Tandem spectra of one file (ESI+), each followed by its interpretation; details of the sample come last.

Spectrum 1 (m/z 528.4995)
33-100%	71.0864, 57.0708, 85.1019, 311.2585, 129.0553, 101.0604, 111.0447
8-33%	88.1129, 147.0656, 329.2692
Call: Composition C32H66NO4+; not identified further. Class: Fatty Acyls. RT 17.4 min.
Peak formulas, by exact mass: 329.2692 C19H37O4+ | 147.0656 C6H11O4+ | 129.0553 C6H9O3+ | 111.0447 C6H7O2+ | 101.0604 C5H9O2+ | 85.1019 C6H13+ | 71.0864 C5H11+ | 57.0708 C4H9+

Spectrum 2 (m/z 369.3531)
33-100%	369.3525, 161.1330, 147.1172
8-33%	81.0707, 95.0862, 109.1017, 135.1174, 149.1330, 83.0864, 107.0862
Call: Composition C27H45+; not identified further. May be an in-source fragment. RT 17.4 min.
Peak formulas, by exact mass: 369.3525 C27H45+ precursor | 161.1330 C12H17+ | 149.1330 C11H17+ | 147.1172 C11H15+ | 135.1174 C10H15+ | 109.1017 C8H13+ | 107.0862 C8H11+ | 95.0862 C7H11+ | 83.0864 C6H11+ | 81.0707 C6H9+

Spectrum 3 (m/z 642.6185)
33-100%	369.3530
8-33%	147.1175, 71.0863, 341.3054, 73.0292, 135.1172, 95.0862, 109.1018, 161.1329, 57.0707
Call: Level 3: CE 16:0 | C43H76O2 | [M+NH4]+. RT 17.5 min.
Peak formulas, by exact mass: 369.3530 C27H45+ | 161.1329 C12H17+ | 147.1175 C11H15+ | 135.1172 C10H15+ | 109.1018 C8H13+ | 95.0862 C7H11+ | 73.0292 C3H5O2+ | 71.0863 C5H11+ | 57.0707 C4H9+

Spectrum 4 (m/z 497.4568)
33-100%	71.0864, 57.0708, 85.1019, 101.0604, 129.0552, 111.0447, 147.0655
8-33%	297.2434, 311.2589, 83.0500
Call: Composition C31H61O4+; not identified further. RT 17.5 min.
Peak formulas, by exact mass: 311.2589 C19H35O3+ | 297.2434 C18H33O3+ | 147.0655 C6H11O4+ | 129.0552 C6H9O3+ | 111.0447 C6H7O2+ | 101.0604 C5H9O2+ | 85.1019 C6H13+ | 83.0500 C5H7O+ | 71.0864 C5H11+ | 57.0708 C4H9+

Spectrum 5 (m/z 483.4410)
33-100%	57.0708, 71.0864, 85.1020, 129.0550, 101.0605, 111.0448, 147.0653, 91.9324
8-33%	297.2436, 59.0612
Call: C30H59O4+; most likely C30H58O4 as [M+H]+. No structure assigned. Class: Fatty Acyls. RT 17.5 min.
Peak formulas, by exact mass: 297.2436 C18H33O3+ | 147.0653 C6H11O4+ | 129.0550 C6H9O3+ | 111.0448 C6H7O2+ | 101.0605 C5H9O2+ | 85.1020 C6H13+ | 71.0864 C5H11+ | 57.0708 C4H9+
Candidates for C30H58O4 [M+H]+, with the chance of each: bis(10-methylundecyl) hexanedioate, CC(C)CCCCCCCCCOC(=O)CCCCC(=O)OCCCCCCCCCC(C)C, p=24% | didodecyl hexanedioate, CCCCCCCCCCCCOC(=O)CCCCC(=O)OCCCCCCCCCCCC, p=9% | bis(2-ethyldecyl) hexanedioate, CCCCCCCCC(CC)COC(=O)CCCCC(=O)OCC(CC)CCCCCCCC, p=5% | bis(2-butyloctyl) hexanedioate, CCCCCCC(CCCC)COC(=O)CCCCC(=O)OCC(CCCC)CCCCCC, p=4% | something else, p=58%

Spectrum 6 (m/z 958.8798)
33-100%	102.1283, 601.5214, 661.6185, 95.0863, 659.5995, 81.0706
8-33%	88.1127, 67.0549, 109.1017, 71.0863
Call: Composition C61H116NO6+; not identified further. RT 17.5 min.
Peak formulas, by exact mass: 661.6185 C43H81O4+ | 659.5995 C43H79O4+ | 601.5214 C39H69O4+ | 109.1017 C8H13+ | 95.0863 C7H11+ | 81.0706 C6H9+ | 71.0863 C5H11+ | 67.0549 C5H7+

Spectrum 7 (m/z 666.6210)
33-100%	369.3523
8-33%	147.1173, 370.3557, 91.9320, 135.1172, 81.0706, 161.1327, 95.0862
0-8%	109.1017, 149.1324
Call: Level 3: CE 18:2 | C45H76O2 | [M+NH4]+. RT 17.5 min.
Peak formulas, by exact mass: 369.3523 C27H45+ | 161.1327 C12H17+ | 149.1324 C11H17+ | 147.1173 C11H15+ | 135.1172 C10H15+ | 109.1017 C8H13+ | 95.0862 C7H11+ | 81.0706 C6H9+

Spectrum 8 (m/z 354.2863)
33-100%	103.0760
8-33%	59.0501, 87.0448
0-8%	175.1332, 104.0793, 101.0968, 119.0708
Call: C17H40NO6+; most likely C17H36O6 as [M+NH4]+. No structure assigned. RT 17.5 min.
Peak formulas, by exact mass: 175.1332 C9H19O3+ | 103.0760 C5H11O2+ | 87.0448 C4H7O2+ | 59.0501 C3H7O+
Candidates for C17H36O6 [M+NH4]+, with the chance of each: CCCCOCCOCCOCOCCOCCOCCCC, p=42% | something else, p=58%

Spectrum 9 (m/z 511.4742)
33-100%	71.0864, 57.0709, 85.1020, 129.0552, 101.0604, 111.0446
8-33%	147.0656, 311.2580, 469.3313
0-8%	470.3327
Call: Composition C32H63O4+; not identified further. Class: Fatty Acyls. RT 17.5 min.
Peak formulas, by exact mass: 311.2580 C19H35O3+ | 147.0656 C6H11O4+ | 129.0552 C6H9O3+ | 111.0446 C6H7O2+ | 101.0604 C5H9O2+ | 85.1020 C6H13+ | 71.0864 C5H11+ | 57.0709 C4H9+

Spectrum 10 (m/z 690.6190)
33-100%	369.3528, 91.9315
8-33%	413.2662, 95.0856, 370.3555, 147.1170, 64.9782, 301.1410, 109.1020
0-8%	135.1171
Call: cholesteryl ester; CE 20:4; C47H76O2; [M+NH4]+. RT 17.5 min.
Peak formulas, by exact mass: 369.3528 C27H45+ | 147.1170 C11H15+ | 135.1171 C10H15+ | 109.1020 C8H13+ | 95.0856 C7H11+

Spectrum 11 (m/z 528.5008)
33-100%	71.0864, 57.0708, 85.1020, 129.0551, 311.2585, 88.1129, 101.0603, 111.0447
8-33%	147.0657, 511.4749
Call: Composition C32H66NO4+; not identified further. Class: Fatty Acyls. RT 17.5 min.
Peak formulas, by exact mass: 511.4749 C32H63O4+ (loss of NH3) | 147.0657 C6H11O4+ | 129.0551 C6H9O3+ | 111.0447 C6H7O2+ | 101.0603 C5H9O2+ | 85.1020 C6H13+ | 71.0864 C5H11+ | 57.0708 C4H9+

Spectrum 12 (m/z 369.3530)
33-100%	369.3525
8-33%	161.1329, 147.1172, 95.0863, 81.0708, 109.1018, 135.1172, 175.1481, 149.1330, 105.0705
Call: Composition C27H45+; not identified further. May be an in-source fragment. RT 17.6 min.
Peak formulas, by exact mass: 369.3525 C27H45+ precursor | 175.1481 C13H19+ | 161.1329 C12H17+ | 149.1330 C11H17+ | 147.1172 C11H15+ | 135.1172 C10H15+ | 109.1018 C8H13+ | 105.0705 C8H9+ | 95.0863 C7H11+ | 81.0708 C6H9+

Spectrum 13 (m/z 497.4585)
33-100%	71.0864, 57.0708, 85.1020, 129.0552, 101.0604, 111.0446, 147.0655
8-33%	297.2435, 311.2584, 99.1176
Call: Composition C31H61O4+; not identified further. RT 17.6 min.
Peak formulas, by exact mass: 311.2584 C19H35O3+ | 297.2435 C18H33O3+ | 147.0655 C6H11O4+ | 129.0552 C6H9O3+ | 111.0446 C6H7O2+ | 101.0604 C5H9O2+ | 99.1176 C7H15+ | 85.1020 C6H13+ | 71.0864 C5H11+ | 57.0708 C4H9+

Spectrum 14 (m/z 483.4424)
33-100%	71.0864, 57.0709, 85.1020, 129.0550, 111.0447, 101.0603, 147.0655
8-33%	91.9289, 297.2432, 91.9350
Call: C30H59O4+; most likely C30H58O4 as [M+H]+. No structure assigned. RT 17.6 min.
Peak formulas, by exact mass: 297.2432 C18H33O3+ | 147.0655 C6H11O4+ | 129.0550 C6H9O3+ | 111.0447 C6H7O2+ | 101.0603 C5H9O2+ | 85.1020 C6H13+ | 71.0864 C5H11+ | 57.0709 C4H9+
Candidates for C30H58O4 [M+H]+, with the chance of each: bis(10-methylundecyl) hexanedioate, CC(C)CCCCCCCCCOC(=O)CCCCC(=O)OCCCCCCCCCC(C)C, p=24% | didodecyl hexanedioate, CCCCCCCCCCCCOC(=O)CCCCC(=O)OCCCCCCCCCCCC, p=9% | bis(2-ethyldecyl) hexanedioate, CCCCCCCCC(CC)COC(=O)CCCCC(=O)OCC(CC)CCCCCCCC, p=5% | bis(2-butyloctyl) hexanedioate, CCCCCCC(CCCC)COC(=O)CCCCC(=O)OCC(CCCC)CCCCCC, p=4% | something else, p=58%

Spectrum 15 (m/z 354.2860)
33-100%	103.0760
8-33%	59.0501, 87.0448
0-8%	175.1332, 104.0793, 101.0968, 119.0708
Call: C17H40NO6+; most likely C17H36O6 as [M+NH4]+. No structure assigned. Class: Organooxygen compounds. RT 17.6 min.
Peak formulas, by exact mass: 175.1332 C9H19O3+ | 103.0760 C5H11O2+ | 87.0448 C4H7O2+ | 59.0501 C3H7O+
Candidates for C17H36O6 [M+NH4]+, with the chance of each: CCCCOCCOCCOCOCCOCCOCCCC, p=42% | something else, p=58%

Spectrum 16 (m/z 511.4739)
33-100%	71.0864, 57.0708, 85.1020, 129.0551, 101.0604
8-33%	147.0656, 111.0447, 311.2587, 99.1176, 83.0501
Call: Composition C32H63O4+; not identified further. RT 17.7 min.
Peak formulas, by exact mass: 311.2587 C19H35O3+ | 147.0656 C6H11O4+ | 129.0551 C6H9O3+ | 111.0447 C6H7O2+ | 101.0604 C5H9O2+ | 99.1176 C7H15+ | 85.1020 C6H13+ | 83.0501 C5H7O+ | 71.0864 C5H11+ | 57.0708 C4H9+

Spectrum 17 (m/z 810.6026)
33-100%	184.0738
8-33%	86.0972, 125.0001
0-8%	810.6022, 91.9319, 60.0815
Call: Level 3: PC 38:4 | C46H84NO8P | [M+H]+. RT 17.7 min.
Peak formulas, by exact mass: 810.6022 C46H85NO8P+ precursor | 184.0738 C5H15NO4P+ | 125.0001 C2H6O4P+ | 86.0972 C5H12N+ | 60.0815 C3H10N+

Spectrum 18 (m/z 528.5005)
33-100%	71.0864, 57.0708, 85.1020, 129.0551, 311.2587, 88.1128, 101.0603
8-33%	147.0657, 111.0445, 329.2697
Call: Composition C32H66NO4+; not identified further. RT 17.7 min.
Peak formulas, by exact mass: 329.2697 C19H37O4+ | 147.0657 C6H11O4+ | 129.0551 C6H9O3+ | 111.0445 C6H7O2+ | 101.0603 C5H9O2+ | 85.1020 C6H13+ | 71.0864 C5H11+ | 57.0708 C4H9+

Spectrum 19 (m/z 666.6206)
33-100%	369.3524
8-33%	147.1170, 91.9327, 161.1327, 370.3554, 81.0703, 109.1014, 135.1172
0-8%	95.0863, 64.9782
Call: cholesteryl ester; CE 18:2; C45H76O2; [M+NH4]+. Double-bond position and branching are not determined. RT 17.7 min.
Peak formulas, by exact mass: 369.3524 C27H45+ | 161.1327 C12H17+ | 147.1170 C11H15+ | 135.1172 C10H15+ | 109.1014 C8H13+ | 95.0863 C7H11+ | 81.0703 C6H9+

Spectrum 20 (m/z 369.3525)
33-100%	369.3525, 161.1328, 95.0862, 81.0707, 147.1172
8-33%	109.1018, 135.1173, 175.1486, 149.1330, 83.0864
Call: Composition C27H45+; not identified further. May be an in-source fragment. RT 17.7 min.
Peak formulas, by exact mass: 369.3525 C27H45+ precursor | 175.1486 C13H19+ | 161.1328 C12H17+ | 149.1330 C11H17+ | 147.1172 C11H15+ | 135.1173 C10H15+ | 109.1018 C8H13+ | 95.0862 C7H11+ | 83.0864 C6H11+ | 81.0707 C6H9+

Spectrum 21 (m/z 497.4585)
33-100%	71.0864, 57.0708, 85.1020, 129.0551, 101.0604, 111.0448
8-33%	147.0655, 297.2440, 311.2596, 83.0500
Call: Composition C31H61O4+; not identified further. Class: Fatty Acyls. RT 17.8 min.
Peak formulas, by exact mass: 311.2596 C19H35O3+ | 297.2440 C18H33O3+ | 147.0655 C6H11O4+ | 129.0551 C6H9O3+ | 111.0448 C6H7O2+ | 101.0604 C5H9O2+ | 85.1020 C6H13+ | 83.0500 C5H7O+ | 71.0864 C5H11+ | 57.0708 C4H9+

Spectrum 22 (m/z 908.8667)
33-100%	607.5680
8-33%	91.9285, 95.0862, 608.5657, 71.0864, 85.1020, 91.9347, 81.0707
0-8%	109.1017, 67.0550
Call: Composition C57H114NO6+; not identified further. RT 17.8 min.
Peak formulas, by exact mass: 608.5657 C38H74NO4+ | 607.5680 C39H75O4+ | 109.1017 C8H13+ | 95.0862 C7H11+ | 85.1020 C6H13+ | 81.0707 C6H9+ | 71.0864 C5H11+ | 67.0550 C5H7+

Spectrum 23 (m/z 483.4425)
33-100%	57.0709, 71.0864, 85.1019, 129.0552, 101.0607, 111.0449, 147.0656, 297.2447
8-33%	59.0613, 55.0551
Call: C30H59O4+; most likely C30H58O4 as [M+H]+. No structure assigned. RT 17.8 min.
Peak formulas, by exact mass: 297.2447 C18H33O3+ | 147.0656 C6H11O4+ | 129.0552 C6H9O3+ | 111.0449 C6H7O2+ | 101.0607 C5H9O2+ | 85.1019 C6H13+ | 71.0864 C5H11+ | 57.0709 C4H9+ | 55.0551 C4H7+
Candidates for C30H58O4 [M+H]+, with the chance of each: bis(10-methylundecyl) hexanedioate, CC(C)CCCCCCCCCOC(=O)CCCCC(=O)OCCCCCCCCCC(C)C, p=24% | didodecyl hexanedioate, CCCCCCCCCCCCOC(=O)CCCCC(=O)OCCCCCCCCCCCC, p=9% | bis(2-ethyldecyl) hexanedioate, CCCCCCCCC(CC)COC(=O)CCCCC(=O)OCC(CC)CCCCCCCC, p=5% | bis(2-butyloctyl) hexanedioate, CCCCCCC(CCCC)COC(=O)CCCCC(=O)OCC(CCCC)CCCCCC, p=4% | something else, p=58%

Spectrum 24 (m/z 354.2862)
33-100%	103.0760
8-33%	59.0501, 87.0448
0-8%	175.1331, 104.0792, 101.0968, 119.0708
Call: C17H40NO6+; most likely C17H36O6 as [M+NH4]+. No structure assigned. RT 17.8 min.
Peak formulas, by exact mass: 175.1331 C9H19O3+ | 103.0760 C5H11O2+ | 87.0448 C4H7O2+ | 59.0501 C3H7O+
Candidates for C17H36O6 [M+NH4]+, with the chance of each: CCCCOCCOCCOCOCCOCCOCCCC, p=42% | something else, p=58%

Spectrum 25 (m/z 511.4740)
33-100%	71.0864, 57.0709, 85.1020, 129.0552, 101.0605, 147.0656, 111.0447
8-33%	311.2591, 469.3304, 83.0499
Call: Composition C32H63O4+; not identified further. Class: Fatty Acyls. RT 17.8 min.
Peak formulas, by exact mass: 311.2591 C19H35O3+ | 147.0656 C6H11O4+ | 129.0552 C6H9O3+ | 111.0447 C6H7O2+ | 101.0605 C5H9O2+ | 85.1020 C6H13+ | 83.0499 C5H7O+ | 71.0864 C5H11+ | 57.0709 C4H9+

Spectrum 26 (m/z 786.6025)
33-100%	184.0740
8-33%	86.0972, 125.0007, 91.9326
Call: Lipid: PC 36:2 (C44H84NO8P, [M+H]+). Only the total of carbons and double bonds is known. RT 17.8 min.
Peak formulas, by exact mass: 184.0740 C5H15NO4P+ | 125.0007 C2H6O4P+ | 86.0972 C5H12N+

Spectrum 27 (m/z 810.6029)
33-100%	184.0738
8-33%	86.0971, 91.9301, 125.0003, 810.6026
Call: Fragments are those of a phosphatidylcholine. Mass fits PC 38:4, C46H84NO8P, as [M+H]+. RT 17.8 min.
Peak formulas, by exact mass: 810.6026 C46H85NO8P+ precursor | 184.0738 C5H15NO4P+ | 125.0003 C2H6O4P+ | 86.0971 C5H12N+

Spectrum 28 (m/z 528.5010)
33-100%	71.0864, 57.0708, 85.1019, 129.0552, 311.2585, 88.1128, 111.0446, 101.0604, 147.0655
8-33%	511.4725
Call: Composition C32H66NO4+; not identified further. Class: Fatty Acyls. RT 17.8 min.
Peak formulas, by exact mass: 511.4725 C32H63O4+ (loss of NH3) | 147.0655 C6H11O4+ | 129.0552 C6H9O3+ | 111.0446 C6H7O2+ | 101.0604 C5H9O2+ | 85.1019 C6H13+ | 71.0864 C5H11+ | 57.0708 C4H9+

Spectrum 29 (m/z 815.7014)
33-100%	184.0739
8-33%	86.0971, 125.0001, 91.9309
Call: Level 3: SM 42:1;O2 | C47H95N2O6P | [M+H]+. Sum composition; the individual chains are not resolved. RT 17.9 min.
Peak formulas, by exact mass: 184.0739 C5H15NO4P+ | 86.0971 C5H12N+

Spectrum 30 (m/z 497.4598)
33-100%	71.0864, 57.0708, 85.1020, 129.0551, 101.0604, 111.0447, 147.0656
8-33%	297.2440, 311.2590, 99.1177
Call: Composition C31H61O4+; not identified further. RT 17.9 min.
Peak formulas, by exact mass: 311.2590 C19H35O3+ | 297.2440 C18H33O3+ | 147.0656 C6H11O4+ | 129.0551 C6H9O3+ | 111.0447 C6H7O2+ | 101.0604 C5H9O2+ | 99.1177 C7H15+ | 85.1020 C6H13+ | 71.0864 C5H11+ | 57.0708 C4H9+

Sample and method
Sample origin: Homo sapiens
Instrument: Q-Exactive
Preparation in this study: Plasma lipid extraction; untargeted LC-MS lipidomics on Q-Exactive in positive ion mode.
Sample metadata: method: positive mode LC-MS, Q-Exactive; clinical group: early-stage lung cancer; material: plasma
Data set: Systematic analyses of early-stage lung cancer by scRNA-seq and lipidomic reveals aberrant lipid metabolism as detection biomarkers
